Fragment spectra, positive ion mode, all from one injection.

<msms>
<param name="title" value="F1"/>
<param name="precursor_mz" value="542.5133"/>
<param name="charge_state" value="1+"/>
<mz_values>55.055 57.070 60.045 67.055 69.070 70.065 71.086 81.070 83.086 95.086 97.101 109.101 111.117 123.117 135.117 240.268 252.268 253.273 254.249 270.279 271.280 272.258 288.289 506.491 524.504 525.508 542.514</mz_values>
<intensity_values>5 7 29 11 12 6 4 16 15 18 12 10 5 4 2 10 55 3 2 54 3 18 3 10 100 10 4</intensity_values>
<assignment>"C4H7+" "C4H9+" "C2H6NO+" "C5H7+" "C5H9+" "C4H8N+" "" "C6H9+" "C6H11+" "C7H11+" "C7H13+" "C8H13+" "C8H15+" "C9H15+" "" "C16H34N+" "C17H34N+" "" "" "C17H36NO+" "" "C16H34NO2+" "" "C33H64NO2+ (2 H2O lost)" "C33H66NO3+ (H2O lost)" "" "C33H68NO4+ (precursor)"</assignment>
</msms>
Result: Likely formula C33H67NO4 ([M+H]+, ion C33H68NO4+). Likely class: Sphingolipids. It comes off at 7.2 min.

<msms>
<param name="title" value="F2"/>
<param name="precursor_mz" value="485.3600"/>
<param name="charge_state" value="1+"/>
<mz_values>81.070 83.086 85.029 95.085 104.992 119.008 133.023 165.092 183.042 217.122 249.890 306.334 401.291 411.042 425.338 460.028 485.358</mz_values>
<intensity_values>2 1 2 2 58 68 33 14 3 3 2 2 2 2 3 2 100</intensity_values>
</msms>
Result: Unassigned. It comes off at 7.2 min.

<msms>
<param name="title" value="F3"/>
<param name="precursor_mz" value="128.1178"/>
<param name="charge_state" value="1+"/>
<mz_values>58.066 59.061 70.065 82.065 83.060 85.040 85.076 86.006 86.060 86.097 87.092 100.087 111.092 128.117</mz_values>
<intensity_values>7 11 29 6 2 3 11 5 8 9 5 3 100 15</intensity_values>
<assignment>"C3H8N+ (C3H6N2 lost)" "C2H7N2+ (C4H7N lost)" "C4H8N+ (C2H6N2 lost)" "C5H8N+ (CH6N2 lost)" "" "" "C4H9N2+ (C2H5N lost)" "" "" "C5H12N+ (CH2N2 lost)" "C4H11N2+ (C2H3N lost)" "" "C6H11N2+ (NH3 lost)" "C6H14N3+ (precursor)"</assignment>
</msms>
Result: Likely formula C6H13N3 ([M+H]+, ion C6H14N3+). It comes off at 7.2 min.
Chance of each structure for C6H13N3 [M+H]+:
- 2-(2-methyl-4,5-dihydroimidazol-1-yl)ethanamine, CC1=NCCN1CCN, p=23%
- (2-methyl-1,4,5,6-tetrahydropyrimidin-6-yl)methanamine, CC1=NCCC(CN)N1, p=6%
- 2,6-dimethyl-1,4,5,6-tetrahydropyrimidin-4-amine, CC1=NC(N)CC(C)N1, p=4%
- not listed, p=67%

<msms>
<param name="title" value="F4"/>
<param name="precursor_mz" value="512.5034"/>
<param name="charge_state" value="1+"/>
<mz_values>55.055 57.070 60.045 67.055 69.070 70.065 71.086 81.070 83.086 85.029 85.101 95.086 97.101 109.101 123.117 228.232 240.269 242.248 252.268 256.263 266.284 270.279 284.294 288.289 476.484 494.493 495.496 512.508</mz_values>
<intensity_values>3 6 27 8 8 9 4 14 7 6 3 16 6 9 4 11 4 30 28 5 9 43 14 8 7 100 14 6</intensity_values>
<assignment>"" "C4H9+" "C2H6NO+" "C5H7+" "C5H9+" "C4H8N+" "" "C6H9+" "C6H11+" "C4H5O2+" "" "C7H11+" "C7H13+" "C8H13+" "" "C14H30NO+" "C16H34N+" "C15H32NO+" "C17H34N+" "C16H34NO+" "C18H36N+" "C17H36NO+" "C18H38NO+" "C17H38NO2+" "C32H62NO+ (2 H2O lost)" "C32H64NO2+ (H2O lost)" "" "C32H66NO3+ (precursor)"</assignment>
</msms>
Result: Likely formula C32H65NO3 ([M+H]+, ion C32H66NO3+). Likely class: Sphingolipids. It comes off at 7.2 min.

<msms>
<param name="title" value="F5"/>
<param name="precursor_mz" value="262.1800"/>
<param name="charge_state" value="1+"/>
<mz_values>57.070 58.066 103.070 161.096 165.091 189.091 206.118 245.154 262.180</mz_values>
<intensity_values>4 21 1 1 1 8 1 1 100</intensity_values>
<assignment>"C4H9+" "C3H8N+" "" "" "C10H13O2+ (C6H11N lost)" "C12H13O2+ (C4H11N lost)" "" "C16H21O2+ (NH3 lost)" "C16H24NO2+ (precursor)"</assignment>
</msms>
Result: The ion is C16H24NO2+. It comes off at 7.3 min.

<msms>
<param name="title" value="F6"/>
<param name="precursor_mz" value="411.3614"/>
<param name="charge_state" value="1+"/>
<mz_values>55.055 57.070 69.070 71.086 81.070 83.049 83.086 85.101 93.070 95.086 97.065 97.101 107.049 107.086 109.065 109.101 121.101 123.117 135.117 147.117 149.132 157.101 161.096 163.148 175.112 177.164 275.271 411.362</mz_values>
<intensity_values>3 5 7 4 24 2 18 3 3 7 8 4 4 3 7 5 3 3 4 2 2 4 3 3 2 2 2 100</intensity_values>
<assignment>"C4H7+" "C4H9+" "C5H9+" "C5H11+" "C6H9+" "C5H7O+" "C6H11+" "C6H13+" "C7H9+" "C7H11+" "C6H9O+" "C7H13+" "C7H7O+" "C8H11+" "C7H9O+" "C8H13+" "" "C9H15+" "" "C11H15+" "C11H17+" "C12H13+" "C11H13O+" "C12H19+" "C12H15O+" "C13H21+" "C20H35+" "C29H47O+ (precursor)"</assignment>
</msms>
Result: Likely formula C29H46O ([M+H]+, ion C29H47O+). Likely class: Steroids and steroid derivatives. It comes off at 7.3 min.
Chance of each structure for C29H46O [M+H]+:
- Stigmasta-4,6-dien-3-one, CCC(CCC(C)C1CCC2C3C=CC4=CC(=O)CCC4(C)C3CCC12C)C(C)C, p=40%
- Stigmasta-3,5-dien-7-one, CCC(CCC(C)C1CCC2C3C(=O)C=C4C=CCCC4(C)C3CCC12C)C(C)C, p=6%
- CCC(CCC(C)C1CCC2C3CC(=O)C4=CC=CCC4(C)C3CCC12C)C(C)C, p=4%
- not listed, p=50%

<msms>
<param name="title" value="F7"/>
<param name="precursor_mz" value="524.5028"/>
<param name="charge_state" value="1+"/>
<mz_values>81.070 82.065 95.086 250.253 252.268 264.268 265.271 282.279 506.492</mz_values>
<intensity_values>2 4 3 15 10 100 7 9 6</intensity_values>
<assignment>"" "C5H8N+" "" "C17H32N+" "C17H34N+" "C18H34N+" "" "C18H36NO+" "C33H64NO2+ (H2O lost)"</assignment>
</msms>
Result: Fragments are those of a ceramide. Mass fits Cer 18:1;O2/15:0, C33H65NO3, as [M+H]+. It comes off at 7.3 min.

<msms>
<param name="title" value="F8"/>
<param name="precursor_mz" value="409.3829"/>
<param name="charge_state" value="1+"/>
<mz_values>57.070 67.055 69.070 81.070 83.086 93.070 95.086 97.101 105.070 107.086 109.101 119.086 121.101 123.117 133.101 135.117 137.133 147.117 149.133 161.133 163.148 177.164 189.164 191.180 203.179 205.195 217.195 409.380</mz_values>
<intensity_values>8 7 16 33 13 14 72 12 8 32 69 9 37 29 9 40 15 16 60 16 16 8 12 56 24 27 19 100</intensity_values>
<assignment>"C4H9+" "C5H7+" "C5H9+" "C6H9+" "C6H11+" "C7H9+" "C7H11+" "C7H13+" "C8H9+" "C8H11+" "C8H13+" "C9H11+" "" "C9H15+" "" "" "C10H17+" "C11H15+" "C11H17+" "C12H17+" "C12H19+" "C13H21+" "C14H21+" "C14H23+" "C15H23+" "C15H25+" "C16H25+" "C30H49+ (precursor)"</assignment>
</msms>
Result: The ion is C30H49+. It comes off at 7.3 min.

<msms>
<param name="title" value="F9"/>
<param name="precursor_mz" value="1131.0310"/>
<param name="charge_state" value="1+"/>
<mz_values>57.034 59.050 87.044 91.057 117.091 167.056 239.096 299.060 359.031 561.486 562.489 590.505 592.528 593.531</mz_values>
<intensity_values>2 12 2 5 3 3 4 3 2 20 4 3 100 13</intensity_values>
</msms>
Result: No confident match or formula. It comes off at 7.5 min.

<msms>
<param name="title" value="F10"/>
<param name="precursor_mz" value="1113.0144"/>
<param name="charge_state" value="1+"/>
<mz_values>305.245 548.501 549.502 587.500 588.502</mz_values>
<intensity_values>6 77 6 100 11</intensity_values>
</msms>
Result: Unassigned. It comes off at 7.5 min.

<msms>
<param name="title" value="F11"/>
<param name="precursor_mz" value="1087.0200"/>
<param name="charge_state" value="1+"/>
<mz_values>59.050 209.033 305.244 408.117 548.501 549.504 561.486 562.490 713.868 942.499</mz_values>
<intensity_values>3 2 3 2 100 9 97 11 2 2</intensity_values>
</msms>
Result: No confident match or formula. It comes off at 7.5 min.

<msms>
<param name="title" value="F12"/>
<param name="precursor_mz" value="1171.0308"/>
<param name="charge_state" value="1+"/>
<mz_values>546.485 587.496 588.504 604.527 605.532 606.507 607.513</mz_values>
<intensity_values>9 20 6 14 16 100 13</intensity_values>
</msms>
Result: Not annotated. It comes off at 7.5 min.

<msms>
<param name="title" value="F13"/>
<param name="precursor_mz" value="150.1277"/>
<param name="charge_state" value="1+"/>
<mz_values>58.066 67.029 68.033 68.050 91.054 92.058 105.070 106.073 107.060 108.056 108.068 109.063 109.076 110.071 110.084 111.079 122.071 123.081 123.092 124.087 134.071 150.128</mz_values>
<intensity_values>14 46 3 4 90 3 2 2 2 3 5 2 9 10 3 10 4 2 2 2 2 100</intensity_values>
<assignment>"C3H8N+ (C7H8 lost)" "" "" "" "C7H7+ (C3H9N lost)" "" "" "" "" "" "" "" "" "" "" "" "" "" "" "" "" "C10H16N+ (precursor)"</assignment>
</msms>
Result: The ion is C10H16N+. Likely class: Benzene and substituted derivatives. It comes off at 7.6 min.

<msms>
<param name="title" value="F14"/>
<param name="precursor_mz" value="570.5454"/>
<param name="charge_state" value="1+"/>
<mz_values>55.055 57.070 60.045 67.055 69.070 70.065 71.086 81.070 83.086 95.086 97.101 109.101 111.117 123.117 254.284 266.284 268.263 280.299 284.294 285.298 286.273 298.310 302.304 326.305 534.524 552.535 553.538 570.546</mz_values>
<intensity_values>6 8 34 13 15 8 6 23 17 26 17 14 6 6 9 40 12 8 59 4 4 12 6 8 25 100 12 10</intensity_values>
<assignment>"C4H7+" "C4H9+" "C2H6NO+" "C5H7+" "C5H9+" "C4H8N+" "C5H11+" "C6H9+" "C6H11+" "C7H11+" "C7H13+" "C8H13+" "C8H15+" "C9H15+" "C17H36N+" "C18H36N+" "C17H34NO+" "C19H38N+" "C18H38NO+" "" "" "C19H40NO+" "C18H40NO2+" "C20H40NO2+" "C35H68NO2+ (2 H2O lost)" "C35H70NO3+ (H2O lost)" "" "C35H72NO4+ (precursor)"</assignment>
</msms>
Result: Likely formula C35H71NO4 ([M+H]+, ion C35H72NO4+). Likely class: Sphingolipids. It comes off at 7.6 min.

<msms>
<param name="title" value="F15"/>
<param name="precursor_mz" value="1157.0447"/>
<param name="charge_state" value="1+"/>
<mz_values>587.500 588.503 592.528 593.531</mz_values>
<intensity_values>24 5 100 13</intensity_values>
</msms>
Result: No annotation. It comes off at 7.7 min.

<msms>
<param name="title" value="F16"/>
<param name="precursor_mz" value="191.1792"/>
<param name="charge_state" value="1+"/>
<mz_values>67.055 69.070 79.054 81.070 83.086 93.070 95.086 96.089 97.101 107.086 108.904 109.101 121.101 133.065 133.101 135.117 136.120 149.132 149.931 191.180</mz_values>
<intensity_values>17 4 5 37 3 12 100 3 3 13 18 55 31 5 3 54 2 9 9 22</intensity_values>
<assignment>"C5H7+" "C5H9+" "C6H7+" "C6H9+" "" "C7H9+ (C7H14 lost)" "C7H11+ (C7H12 lost)" "" "" "C8H11+ (C6H12 lost)" "" "C8H13+ (C6H10 lost)" "" "" "" "" "" "C11H17+ (C3H6 lost)" "" "C14H23+ (precursor)"</assignment>
</msms>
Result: The ion is C14H23+. It comes off at 7.7 min.

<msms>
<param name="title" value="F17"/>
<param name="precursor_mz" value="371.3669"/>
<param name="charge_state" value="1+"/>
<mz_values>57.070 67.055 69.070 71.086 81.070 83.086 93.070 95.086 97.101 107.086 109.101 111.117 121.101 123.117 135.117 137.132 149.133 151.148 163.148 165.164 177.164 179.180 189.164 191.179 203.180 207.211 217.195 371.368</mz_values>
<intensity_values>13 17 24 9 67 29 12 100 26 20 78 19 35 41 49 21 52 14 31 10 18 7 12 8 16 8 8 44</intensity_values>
<assignment>"C4H9+" "C5H7+" "C5H9+" "C5H11+" "C6H9+" "C6H11+" "C7H9+" "C7H11+" "C7H13+" "C8H11+" "C8H13+" "C8H15+" "" "C9H15+" "" "C10H17+" "C11H17+" "C11H19+" "C12H19+" "C12H21+" "C13H21+" "C13H23+" "C14H21+" "C14H23+" "C15H23+" "C15H27+" "C16H25+" "C27H47+ (precursor)"</assignment>
</msms>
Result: The ion is C27H47+. Likely class: Steroids and steroid derivatives. It comes off at 7.7 min.

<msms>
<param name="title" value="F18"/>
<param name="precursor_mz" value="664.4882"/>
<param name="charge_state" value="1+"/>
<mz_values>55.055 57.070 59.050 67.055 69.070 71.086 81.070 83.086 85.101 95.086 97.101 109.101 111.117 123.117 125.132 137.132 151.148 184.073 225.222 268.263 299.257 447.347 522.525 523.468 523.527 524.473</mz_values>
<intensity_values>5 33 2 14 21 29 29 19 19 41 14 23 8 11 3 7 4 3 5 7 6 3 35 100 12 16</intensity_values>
<assignment>"C4H7+" "C4H9+" "" "C5H7+" "C5H9+" "C5H11+" "C6H9+" "C6H11+" "C6H13+" "C7H11+" "C7H13+" "C8H13+" "C8H15+" "C9H15+" "" "C10H17+" "" "" "C15H29O+" "C17H34NO+" "C18H35O3+" "" "C34H68NO2+" "C33H63O4+" "" ""</assignment>
</msms>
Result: [M+H]+ of PE 30:0, C35H70NO8P (rule-based lipid annotation). It comes off at 7.7 min.

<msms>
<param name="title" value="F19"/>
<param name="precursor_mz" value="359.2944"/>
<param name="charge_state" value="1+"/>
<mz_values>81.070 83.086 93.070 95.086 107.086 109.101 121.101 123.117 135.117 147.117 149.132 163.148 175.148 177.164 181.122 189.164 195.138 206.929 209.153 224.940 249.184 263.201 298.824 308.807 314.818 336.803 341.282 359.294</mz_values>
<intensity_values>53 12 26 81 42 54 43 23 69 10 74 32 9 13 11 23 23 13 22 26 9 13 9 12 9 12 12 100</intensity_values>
<assignment>"C6H9+" "C6H11+" "C7H9+" "C7H11+" "C8H11+" "C8H13+" "" "C9H15+" "" "C11H15+" "C11H17+" "C12H19+" "C13H19+" "C13H21+" "C11H17O2+" "C14H21+" "C12H19O2+" "" "C13H21O2+" "" "C16H25O2+" "C17H27O2+ (C7H12 lost)" "" "" "" "" "C24H37O+ (H2O lost)" "C24H39O2+ (precursor)"</assignment>
</msms>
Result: Putatively Lithocholic acid (C24H40O3, [M+H-H2O]+): CC(CCC(=O)O)C1CCC2C3CCC4CC(O)CCC4(C)C3CCC12C No standard was run, so an isomer is possible. (Lipids and lipid-like molecules > Steroids and steroid derivatives). It comes off at 7.9 min.

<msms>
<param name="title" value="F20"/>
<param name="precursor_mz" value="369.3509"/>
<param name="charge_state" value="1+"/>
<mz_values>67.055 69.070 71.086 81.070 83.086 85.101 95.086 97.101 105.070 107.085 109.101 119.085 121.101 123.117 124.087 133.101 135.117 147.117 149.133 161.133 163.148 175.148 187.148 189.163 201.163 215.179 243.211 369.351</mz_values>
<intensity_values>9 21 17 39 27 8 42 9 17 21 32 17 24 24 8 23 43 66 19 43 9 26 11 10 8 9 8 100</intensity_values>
<assignment>"C5H7+" "C5H9+" "C5H11+" "C6H9+" "C6H11+" "C6H13+" "C7H11+" "C7H13+" "C8H9+" "C8H11+" "C8H13+" "C9H11+" "" "C9H15+" "" "" "" "C11H15+" "C11H17+" "C12H17+" "C12H19+" "C13H19+" "C14H19+" "C14H21+" "C15H21+" "C16H23+" "C18H27+" "C27H45+ (precursor)"</assignment>
</msms>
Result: The ion is C27H45+. It comes off at 7.9 min.

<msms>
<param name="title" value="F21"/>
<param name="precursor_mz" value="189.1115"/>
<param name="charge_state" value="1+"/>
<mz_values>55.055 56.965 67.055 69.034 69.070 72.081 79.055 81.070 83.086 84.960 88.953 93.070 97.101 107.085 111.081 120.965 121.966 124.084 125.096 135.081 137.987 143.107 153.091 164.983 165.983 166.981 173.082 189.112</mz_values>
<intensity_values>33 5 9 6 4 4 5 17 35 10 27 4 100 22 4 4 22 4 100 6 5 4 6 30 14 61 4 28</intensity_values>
<assignment>"C4H7+" "" "C5H7+" "C4H5O+" "" "" "C6H7+" "C6H9+" "C6H11+" "" "" "" "C7H13+ (C2H4O4 lost)" "C8H11+ (CH6O4 lost)" "C7H11O+ (C2H6O3 lost)" "" "" "" "C8H13O+ (CH2O2 + H2O lost)" "C9H11O+ (3 H2O lost)" "" "C8H15O2+ (CH2O2 lost)" "C9H13O2+ (2 H2O lost)" "" "" "" "C8H13O4+ (CH4 lost)" "C9H17O4+ (precursor)"</assignment>
</msms>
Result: Likely formula C9H16O4 ([M+H]+, ion C9H17O4+). It comes off at 8.1 min.
Chance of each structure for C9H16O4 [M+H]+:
- Azelaic acid, O=C(O)CCCCCCCC(=O)O, p=14%
- not listed, p=86%

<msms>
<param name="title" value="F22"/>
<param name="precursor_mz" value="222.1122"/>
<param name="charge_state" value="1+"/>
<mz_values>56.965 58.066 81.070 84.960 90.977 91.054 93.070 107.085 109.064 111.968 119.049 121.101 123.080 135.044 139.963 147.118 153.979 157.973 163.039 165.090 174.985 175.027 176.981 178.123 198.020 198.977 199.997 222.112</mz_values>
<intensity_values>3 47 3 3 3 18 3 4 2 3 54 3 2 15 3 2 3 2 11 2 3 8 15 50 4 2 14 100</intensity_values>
<assignment>"" "C3H8N+" "C6H9+" "" "" "C7H7+" "C7H9+" "C8H11+" "C7H9O+" "" "C8H7O+" "" "C8H11O+ (C4H5NO2 lost)" "C8H7O2+ (C4H9NO lost)" "" "C11H15+ (CHNO3 lost)" "" "" "C9H7O3+ (C3H9N lost)" "C10H13O2+ (C2H3NO lost)" "" "" "" "C11H16NO+ (CO2 lost)" "" "" "" "C12H16NO3+ (precursor)"</assignment>
</msms>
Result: The ion is C12H16NO3+. It comes off at 8.2 min.
Chance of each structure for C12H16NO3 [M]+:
- C[N+](C)(C)CC(=O)c1ccc(C(=O)O)cc1 (in silico), p=10%
- C[N+](C)(C)C(C(=O)O)C(=O)c1ccccc1 (in silico), p=10%
- not listed, p=80%

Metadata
Organism or sample type: Homo sapiens
MS platform: Q Exactive
Preparation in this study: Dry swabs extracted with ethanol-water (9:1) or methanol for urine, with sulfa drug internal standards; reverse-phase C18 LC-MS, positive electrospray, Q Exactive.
This injection: clinical group: healthy; material: feces; extract: ethanol-water (9:1); method: C18 positive ESI, Q Exactive
Project: Amerindians UrbanizationGradient
Tags: feces, urine, skin, urban
Accession: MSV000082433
